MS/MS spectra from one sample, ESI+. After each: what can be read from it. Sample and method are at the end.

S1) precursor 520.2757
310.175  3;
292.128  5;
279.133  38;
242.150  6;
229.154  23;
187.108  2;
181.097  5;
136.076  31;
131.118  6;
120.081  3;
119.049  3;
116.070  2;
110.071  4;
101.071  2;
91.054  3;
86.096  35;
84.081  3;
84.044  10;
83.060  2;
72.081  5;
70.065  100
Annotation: Likely formula C25H37N5O7 ([M+H]+, ion C25H38N5O7+). Confidence 0.94. Retention 134 s.
Peak formulas, by exact mass: 292.128 C14H18N3O4+ | 279.133 C14H19N2O4+ | 242.150 C11H20N3O3+ | 229.154 C11H21N2O3+ | 181.097 C9H13N2O2+ | 136.076 C8H10NO+ | 131.118 C6H15N2O+ | 110.071 C5H8N3+ | 86.096 C5H12N+ | 84.044 C4H6NO+ | 72.081 C4H10N+ | 70.065 C4H8N+
Chance of each structure for C25H37N5O7 [M+H]+: CC(C)CC(N)C(=O)NC(CCC(N)=O)C(=O)N1CCCC1C(=O)NC(Cc1ccc(O)cc1)C(=O)O (in silico), p=0.17 | none of these, p=0.83

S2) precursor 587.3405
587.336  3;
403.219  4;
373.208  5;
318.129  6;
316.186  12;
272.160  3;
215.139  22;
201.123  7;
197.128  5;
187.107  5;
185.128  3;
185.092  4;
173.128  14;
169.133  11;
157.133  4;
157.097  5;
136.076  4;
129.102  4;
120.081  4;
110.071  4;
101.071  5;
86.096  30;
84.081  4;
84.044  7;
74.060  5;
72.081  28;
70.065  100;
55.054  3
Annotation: Likely formula C26H46N6O9 ([M+H]+, ion C26H47N6O9+). Likely class: Polypeptides. Confidence 0.92. Retention 135 s.
Peak formulas, by exact mass: 587.336 C26H47N6O9+ precursor | 373.208 C16H29N4O6+ | 318.129 C12H20N3O7+ | 316.186 C14H26N3O5+ | 215.139 C10H19N2O3+ | 201.123 C9H17N2O3+ | 197.128 C10H17N2O2+ | 187.107 C8H15N2O3+ | 185.092 C8H13N2O3+ | 173.128 C8H17N2O2+ | 169.133 C9H17N2O+ | 157.097 C7H13N2O2+ | 120.081 C8H10N+ | 101.071 C4H9N2O+ | 86.096 C5H12N+ | 84.044 C4H6NO+ | 74.060 C3H8NO+ | 72.081 C4H10N+ | 70.065 C4H8N+

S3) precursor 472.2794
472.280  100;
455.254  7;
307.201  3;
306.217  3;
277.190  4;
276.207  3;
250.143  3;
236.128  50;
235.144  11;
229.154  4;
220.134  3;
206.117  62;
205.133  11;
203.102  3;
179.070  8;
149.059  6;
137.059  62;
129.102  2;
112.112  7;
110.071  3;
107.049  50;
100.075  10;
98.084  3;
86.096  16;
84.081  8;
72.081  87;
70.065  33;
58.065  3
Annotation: Likely formula C26H37N3O5 ([M+H]+, ion C26H38N3O5+). Likely class: Phenols. Confidence 0.92. Retention 138 s.
Peak formulas, by exact mass: 472.280 C26H38N3O5+ precursor | 455.254 C26H35N2O5+ (NH3 lost) | 277.190 C16H25N2O2+ | 236.128 C13H18NO3+ | 235.144 C13H19N2O2+ | 229.154 C11H21N2O3+ | 206.117 C12H16NO2+ | 205.133 C12H17N2O+ | 179.070 C10H11O3+ | 149.059 C9H9O2+ | 137.059 C8H9O2+ | 112.112 C7H14N+ | 107.049 C7H7O+ | 100.075 C5H10NO+ | 86.096 C5H12N+ | 84.081 C5H10N+ | 72.081 C4H10N+ | 70.065 C4H8N+
Chance of each structure for C26H37N3O5 [M+H]+: COc1cc(CCC(=O)NCCCN(CCCCN)C(=O)CCc2ccc(O)cc2)ccc1O (in silico), p=0.12 | COc1cc(CCC(=O)N(CCCCN)CCCNC(=O)CCc2ccc(O)cc2)ccc1O (in silico), p=0.05 | none of these, p=0.83

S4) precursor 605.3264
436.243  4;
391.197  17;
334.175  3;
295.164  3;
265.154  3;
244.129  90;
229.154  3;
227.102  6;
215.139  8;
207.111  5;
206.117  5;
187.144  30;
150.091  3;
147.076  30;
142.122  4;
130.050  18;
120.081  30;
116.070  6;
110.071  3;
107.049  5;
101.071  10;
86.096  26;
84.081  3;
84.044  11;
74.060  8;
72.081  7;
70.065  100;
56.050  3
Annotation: Likely formula C29H44N6O8 ([M+H]+, ion C29H45N6O8+). Likely class: Polypeptides. Confidence 0.92. Retention 139 s.
Peak formulas, by exact mass: 391.197 C19H27N4O5+ | 244.129 C10H18N3O4+ | 227.102 C10H15N2O4+ | 215.139 C10H19N2O3+ | 206.117 C12H16NO2+ | 187.144 C9H19N2O2+ | 147.076 C5H11N2O3+ | 142.122 C8H16NO+ | 130.050 C5H8NO3+ | 120.081 C8H10N+ | 116.070 C5H10NO2+ | 107.049 C7H7O+ | 101.071 C4H9N2O+ | 86.096 C5H12N+ | 84.044 C4H6NO+ | 74.060 C3H8NO+ | 72.081 C4H10N+ | 70.065 C4H8N+

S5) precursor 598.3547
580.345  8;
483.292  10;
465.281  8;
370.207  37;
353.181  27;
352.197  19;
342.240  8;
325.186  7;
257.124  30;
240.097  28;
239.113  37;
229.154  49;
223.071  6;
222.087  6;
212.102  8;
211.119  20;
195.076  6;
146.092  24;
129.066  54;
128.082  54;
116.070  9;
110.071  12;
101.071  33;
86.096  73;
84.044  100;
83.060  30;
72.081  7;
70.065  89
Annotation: Likely formula C27H47N7O8 ([M+H]+, ion C27H48N7O8+). Confidence 1.00. Retention 140 s.
Peak formulas, by exact mass: 580.345 C27H46N7O7+ (H2O lost) | 483.292 C22H39N6O6+ | 465.281 C22H37N6O5+ | 370.207 C16H28N5O5+ | 353.181 C16H25N4O5+ | 342.240 C18H28N7+ | 257.124 C10H17N4O4+ | 240.097 C10H14N3O4+ | 239.113 C10H15N4O3+ | 229.154 C11H21N2O3+ | 223.071 C10H11N2O4+ | 222.087 C10H12N3O3+ | 212.102 C9H14N3O3+ | 211.119 C9H15N4O2+ | 195.076 C9H11N2O3+ | 146.092 C5H12N3O2+ | 129.066 C5H9N2O2+ | 128.082 C5H10N3O+ | 116.070 C5H10NO2+ | 110.071 C5H8N3+ | 101.071 C4H9N2O+ | 86.096 C5H12N+ | 84.044 C4H6NO+ | 83.060 C4H7N2+ | 72.081 C4H10N+ | 70.065 C4H8N+
Chance of each structure for C27H47N7O8 [M+H]+: CC(C)CC(NC(=O)C(CCC(N)=O)NC(=O)C(N)CCC(N)=O)C(=O)NC(CC(C)C)C(=O)N1CCCC1C(=O)O (in silico), p=0.07 | CCC(C)C(NC(=O)C(CCC(N)=O)NC(=O)C(N)CCC(N)=O)C(=O)NC(CC(C)C)C(=O)N1CCCC1C(=O)O (in silico), p=0.07 | none of these, p=0.86

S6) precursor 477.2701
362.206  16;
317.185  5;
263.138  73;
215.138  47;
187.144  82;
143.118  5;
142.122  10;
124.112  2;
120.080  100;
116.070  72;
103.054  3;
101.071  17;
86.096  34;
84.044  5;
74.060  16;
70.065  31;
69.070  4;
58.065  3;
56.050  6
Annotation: Likely formula C24H36N4O6 ([M+H]+, ion C24H37N4O6+). Likely class: Polypeptides. Confidence 1.00. Retention 142 s.
Peak formulas, by exact mass: 362.206 C19H28N3O4+ | 317.185 C18H25N2O3+ | 263.138 C14H19N2O3+ | 215.138 C10H19N2O3+ | 187.144 C9H19N2O2+ | 143.118 C7H15N2O+ | 142.122 C8H16NO+ | 120.080 C8H10N+ | 116.070 C5H10NO2+ | 101.071 C4H9N2O+ | 86.096 C5H12N+ | 84.044 C4H6NO+ | 74.060 C3H8NO+ | 70.065 C4H8N+ | 56.050 C3H6N+
Chance of each structure for C24H36N4O6 [M+H]+: CCC(C)C(NC(=O)C(N)C(C)O)C(=O)NC(Cc1ccccc1)C(=O)N1CCCC1C(=O)O (in silico), p=0.19 | CC(C)CC(NC(=O)C(N)C(C)O)C(=O)NC(Cc1ccccc1)C(=O)N1CCCC1C(=O)O (in silico), p=0.03 | none of these, p=0.78

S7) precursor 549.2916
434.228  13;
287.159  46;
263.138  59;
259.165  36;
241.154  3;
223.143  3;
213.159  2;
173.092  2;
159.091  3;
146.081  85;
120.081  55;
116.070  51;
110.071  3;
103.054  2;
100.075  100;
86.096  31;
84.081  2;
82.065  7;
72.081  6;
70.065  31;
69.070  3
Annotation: Likely formula C27H40N4O8 ([M+H]+, ion C27H41N4O8+). Confidence 0.98. Retention 143 s.
Peak formulas, by exact mass: 434.228 C22H32N3O6+ | 287.159 C13H23N2O5+ | 263.138 C14H19N2O3+ | 259.165 C12H23N2O4+ | 146.081 C6H12NO3+ | 120.081 C8H10N+ | 116.070 C5H10NO2+ | 100.075 C5H10NO+ | 86.096 C5H12N+ | 82.065 C5H8N+ | 72.081 C4H10N+ | 70.065 C4H8N+

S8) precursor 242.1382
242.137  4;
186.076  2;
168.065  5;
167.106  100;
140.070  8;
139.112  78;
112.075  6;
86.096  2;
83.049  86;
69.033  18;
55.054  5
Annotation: Ion formula C12H20NO4+; adduct and structure open. Likely class: Carboxylic acids and derivatives. Confidence 1.00. Retention 146 s.
Peak formulas, by exact mass: 242.137 C12H20NO4+ precursor | 168.065 C8H10NO3+ (C4H10O lost) | 167.106 C10H15O2+ (C2H5NO2 lost) | 140.070 C7H10NO2+ | 139.112 C9H15O+ | 112.075 C6H10NO+ | 83.049 C5H7O+ | 69.033 C4H5O+ | 55.054 C4H7+

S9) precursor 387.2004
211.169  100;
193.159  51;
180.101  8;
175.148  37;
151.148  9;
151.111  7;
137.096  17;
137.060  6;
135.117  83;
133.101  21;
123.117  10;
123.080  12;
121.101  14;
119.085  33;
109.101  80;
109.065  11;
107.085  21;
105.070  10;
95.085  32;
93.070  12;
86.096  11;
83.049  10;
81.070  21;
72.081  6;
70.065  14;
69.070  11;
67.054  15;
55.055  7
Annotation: Formula only (level 4): ion C19H31O8+; adduct uncertain. Retention 146 s.
Peak formulas, by exact mass: 211.169 C13H23O2+ | 193.159 C13H21O+ | 175.148 C13H19+ | 151.148 C11H19+ | 151.111 C10H15O+ | 137.096 C9H13O+ | 137.060 C8H9O2+ | 135.117 C10H15+ | 133.101 C10H13+ | 123.117 C9H15+ | 123.080 C8H11O+ | 121.101 C9H13+ | 119.085 C9H11+ | 109.101 C8H13+ | 109.065 C7H9O+ | 107.085 C8H11+ | 105.070 C8H9+ | 95.085 C7H11+ | 93.070 C7H9+ | 83.049 C5H7O+ | 81.070 C6H9+ | 69.070 C5H9+ | 67.054 C5H7+ | 55.055 C4H7+

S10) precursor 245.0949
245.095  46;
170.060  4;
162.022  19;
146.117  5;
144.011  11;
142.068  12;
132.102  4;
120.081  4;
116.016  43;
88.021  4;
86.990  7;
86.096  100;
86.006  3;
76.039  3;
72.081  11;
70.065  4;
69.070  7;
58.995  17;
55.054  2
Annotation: Best ion formula, uncertain: C10H17N2O3S+. Likely class: Carboxylic acids and derivatives. Confidence 0.65. Retention 148 s.
Peak formulas, by exact mass: 245.095 C10H17N2O3S+ precursor | 162.022 C5H8NO3S+ (C5H9N lost) | 146.117 C7H16NO2+ (C3HNOS lost) | 144.011 C5H6NO2S+ | 142.068 C7H12NS+ | 116.016 C4H6NOS+ | 88.021 C3H6NS+ | 86.990 C3H3OS+ | 86.096 C5H12N+ | 72.081 C4H10N+ | 69.070 C5H9+ | 58.995 C2H3S+
Chance of each structure for C10H18N2O4S [M+H-H2O]+: CCCCC(=O)NC(CS)C(=O)NCC(=O)O (in silico), p=0.12 | none of these, p=0.88

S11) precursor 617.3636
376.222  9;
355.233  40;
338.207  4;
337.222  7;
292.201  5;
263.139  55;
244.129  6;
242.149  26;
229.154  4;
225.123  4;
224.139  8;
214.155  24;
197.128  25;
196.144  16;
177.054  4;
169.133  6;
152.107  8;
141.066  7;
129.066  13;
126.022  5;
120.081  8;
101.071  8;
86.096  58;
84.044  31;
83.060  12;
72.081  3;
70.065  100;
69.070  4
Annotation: Likely formula C31H48N6O7 ([M+H]+, ion C31H49N6O7+). Likely class: Polypeptides. Confidence 0.92. Retention 150 s.
Peak formulas, by exact mass: 376.222 C20H30N3O4+ | 355.233 C17H31N4O4+ | 292.201 C16H26N3O2+ | 263.139 C14H19N2O3+ | 244.129 C10H18N3O4+ | 242.149 C11H20N3O3+ | 225.123 C11H17N2O3+ | 224.139 C11H18N3O2+ | 214.155 C10H20N3O2+ | 197.128 C10H17N2O2+ | 196.144 C10H18N3O+ | 169.133 C9H17N2O+ | 152.107 C9H14NO+ | 141.066 C6H9N2O2+ | 129.066 C5H9N2O2+ | 120.081 C8H10N+ | 101.071 C4H9N2O+ | 86.096 C5H12N+ | 84.044 C4H6NO+ | 83.060 C4H7N2+ | 70.065 C4H8N+

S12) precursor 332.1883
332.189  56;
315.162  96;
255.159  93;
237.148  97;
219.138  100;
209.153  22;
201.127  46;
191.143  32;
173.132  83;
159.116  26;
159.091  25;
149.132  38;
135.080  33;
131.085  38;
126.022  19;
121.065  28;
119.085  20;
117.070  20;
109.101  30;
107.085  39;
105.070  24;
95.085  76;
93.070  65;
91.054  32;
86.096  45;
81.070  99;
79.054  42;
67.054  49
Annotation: Ion formula C16H30NO4S+; adduct and structure open. Confidence 0.90. Retention 150 s.
Peak formulas, by exact mass: 332.189 C16H30NO4S+ precursor | 315.162 C16H27O4S+ (NH3 lost) | 255.159 C14H23O4+ (C2H7NS lost) | 237.148 C14H21O3+ (C2H9NOS lost) | 219.138 C14H19O2+ | 209.153 C13H21O2+ | 201.127 C14H17O+ | 191.143 C13H19O+ | 173.132 C13H17+ | 159.116 C12H15+ | 149.132 C11H17+ | 135.080 C9H11O+ | 131.085 C10H11+ | 121.065 C8H9O+ | 119.085 C9H11+ | 117.070 C9H9+ | 109.101 C8H13+ | 107.085 C8H11+ | 105.070 C8H9+ | 95.085 C7H11+ | 93.070 C7H9+ | 91.054 C7H7+ | 81.070 C6H9+ | 79.054 C6H7+ | 67.054 C5H7+

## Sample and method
Organism or sample type: Mus musculus
Instrument: Q Exactive
Material: small intestine contents
Time: 12 days post infection
Treatment: uninfected control
Method: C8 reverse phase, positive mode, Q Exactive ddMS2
Data set: Mice GIMap Small-Intestine Positive
Accession: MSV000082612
